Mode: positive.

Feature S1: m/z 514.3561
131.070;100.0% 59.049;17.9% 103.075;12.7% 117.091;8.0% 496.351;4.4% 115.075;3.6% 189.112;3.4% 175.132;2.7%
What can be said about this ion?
Likely formula C24H48O10 ([M+NH4]+, ion C24H52NO10+). It comes off at 12.7 min.
Peak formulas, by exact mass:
131.070 = C6H11O3+
117.091 = C6H13O2+
103.075 = C5H11O2+
59.049 = C3H7O+
Possible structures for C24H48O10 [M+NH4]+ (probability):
CC(O)COC(C)COC(C)COC(C)COC(C)COC(C)COC(C)COC(C)C(=O)O (in silico) (16%)
CC(O)COC(C)COC(C)COC(C)C(=O)OC(C)COC(C)COC(C)COC(C)CO (8%)
CC(O)COC(C)COC(C)COC(C)COC(C)COC(C)COC(C)COCCC(=O)O (4%)
other (72%)

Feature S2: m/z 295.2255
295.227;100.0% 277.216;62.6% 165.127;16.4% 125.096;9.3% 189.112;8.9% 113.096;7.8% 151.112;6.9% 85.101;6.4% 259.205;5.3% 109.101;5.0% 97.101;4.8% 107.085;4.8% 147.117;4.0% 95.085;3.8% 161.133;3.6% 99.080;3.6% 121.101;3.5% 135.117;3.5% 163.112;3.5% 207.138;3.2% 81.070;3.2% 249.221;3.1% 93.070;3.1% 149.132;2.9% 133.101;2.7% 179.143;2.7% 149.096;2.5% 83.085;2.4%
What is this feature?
The ion is C18H31O3+. It comes off at 12.9 min.
Peak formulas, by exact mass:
295.227 = C18H31O3+ precursor
277.216 = C18H29O2+ (loss of H2O)
259.205 = C18H27O+ (loss of 2 H2O)
249.221 = C17H29O+ (loss of CH2O2)
207.138 = C13H19O2+ (loss of C5H12O)
179.143 = C12H19O+ (loss of C6H12O2)
165.127 = C11H17O+ (loss of C7H14O2)
163.112 = C11H15O+ (loss of C7H16O2)
161.133 = C12H17+ (loss of C6H14O3)
151.112 = C10H15O+ (loss of C8H16O2)
149.132 = C11H17+ (loss of C7H14O3)
147.117 = C11H15+ (loss of C7H16O3)
135.117 = C10H15+ (loss of C8H16O3)
133.101 = C10H13+ (loss of C8H18O3)
125.096 = C8H13O+ (loss of C10H18O2)
121.101 = C9H13+ (loss of C9H18O3)
113.096 = C7H13O+ (loss of C11H18O2)
109.101 = C8H13+ (loss of C10H18O3)
107.085 = C8H11+ (loss of C10H20O3)
99.080 = C6H11O+ (loss of C12H20O2)
97.101 = C7H13+ (loss of C11H18O3)
95.085 = C7H11+
93.070 = C7H9+
85.101 = C6H13+
81.070 = C6H9+

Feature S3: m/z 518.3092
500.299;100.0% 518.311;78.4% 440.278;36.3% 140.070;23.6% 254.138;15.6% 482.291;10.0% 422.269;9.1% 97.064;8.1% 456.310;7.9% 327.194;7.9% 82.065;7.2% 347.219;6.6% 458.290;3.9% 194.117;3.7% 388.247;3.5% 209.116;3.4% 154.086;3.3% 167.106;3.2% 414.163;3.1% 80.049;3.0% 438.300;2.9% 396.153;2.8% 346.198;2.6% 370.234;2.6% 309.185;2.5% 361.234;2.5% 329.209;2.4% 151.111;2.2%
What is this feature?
The ion is C29H44NO7+. It comes off at 13.0 min.
Peak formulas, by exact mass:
518.311 = C29H44NO7+ precursor
500.299 = C29H42NO6+ (loss of H2O)
456.310 = C28H42NO4+ (loss of CH2O3)
440.278 = C27H38NO4+ (loss of C2H6O3)
422.269 = C27H36NO3+ (loss of C2H8O4)
254.138 = C13H20NO4+
140.070 = C7H10NO2+
97.064 = C6H9O+
82.065 = C5H8N+

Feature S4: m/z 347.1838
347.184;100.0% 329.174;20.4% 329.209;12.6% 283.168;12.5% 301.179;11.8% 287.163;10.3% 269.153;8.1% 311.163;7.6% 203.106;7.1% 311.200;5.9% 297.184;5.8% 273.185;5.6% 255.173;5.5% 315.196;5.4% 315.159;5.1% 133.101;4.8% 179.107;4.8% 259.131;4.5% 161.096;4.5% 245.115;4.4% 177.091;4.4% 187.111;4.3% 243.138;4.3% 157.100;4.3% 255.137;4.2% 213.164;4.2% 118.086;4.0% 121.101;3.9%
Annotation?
The ion is C20H27O5+. It comes off at 13.0 min.
Peak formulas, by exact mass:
347.184 = C20H27O5+ precursor
329.174 = C20H25O4+ (loss of H2O)
315.159 = C19H23O4+ (loss of CH4O)
311.163 = C20H23O3+ (loss of 2 H2O)
301.179 = C19H25O3+ (loss of CH2O2)
287.163 = C18H23O3+ (loss of C2H4O2)
283.168 = C19H23O2+ (loss of CH2O2 + H2O)
273.185 = C18H25O2+ (loss of C2H2O3)
269.153 = C18H21O2+ (loss of C2H6O3)
255.173 = C18H23O+ (loss of C2H4O4)
255.137 = C17H19O2+ (loss of C3H8O3)
243.138 = C16H19O2+ (loss of C4H8O3)
213.164 = C16H21+ (loss of C4H6O5)
203.106 = C13H15O2+ (loss of C7H12O3)
187.111 = C13H15O+ (loss of C7H12O4)
179.107 = C11H15O2+ (loss of C9H12O3)
177.091 = C11H13O2+ (loss of C9H14O3)
161.096 = C11H13O+ (loss of C9H14O4)
157.100 = C12H13+ (loss of C8H14O5)
133.101 = C10H13+
121.101 = C9H13+

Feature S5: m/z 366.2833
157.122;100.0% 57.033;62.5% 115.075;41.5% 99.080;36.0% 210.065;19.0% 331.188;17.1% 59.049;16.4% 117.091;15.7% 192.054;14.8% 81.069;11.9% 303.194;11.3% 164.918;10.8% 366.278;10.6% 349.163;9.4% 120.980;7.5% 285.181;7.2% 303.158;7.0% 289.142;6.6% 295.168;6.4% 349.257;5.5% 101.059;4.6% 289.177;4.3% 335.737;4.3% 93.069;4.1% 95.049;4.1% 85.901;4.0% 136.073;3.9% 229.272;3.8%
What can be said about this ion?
Likely formula C18H36O6 ([M+NH4]+, ion C18H40NO6+). It comes off at 13.1 min.
Peak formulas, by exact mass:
349.257 = C18H37O6+ (loss of NH3)
157.122 = C9H17O2+
117.091 = C6H13O2+
115.075 = C6H11O2+
101.059 = C5H9O2+
99.080 = C6H11O+
95.049 = C6H7O+
93.069 = C7H9+
81.069 = C6H9+
59.049 = C3H7O+
57.033 = C3H5O+
Possible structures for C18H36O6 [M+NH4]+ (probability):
C=CCOCC(C)OCC(C)OCC(C)OCC(C)OCC(C)O (10%)
C=CCOC(C)COC(C)COC(C)COC(C)COC(C)CO (7%)
other (83%)

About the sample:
Source given for the study: environmental samples
Mass spectrometer: LTQ Orbitrap Elite
Preparation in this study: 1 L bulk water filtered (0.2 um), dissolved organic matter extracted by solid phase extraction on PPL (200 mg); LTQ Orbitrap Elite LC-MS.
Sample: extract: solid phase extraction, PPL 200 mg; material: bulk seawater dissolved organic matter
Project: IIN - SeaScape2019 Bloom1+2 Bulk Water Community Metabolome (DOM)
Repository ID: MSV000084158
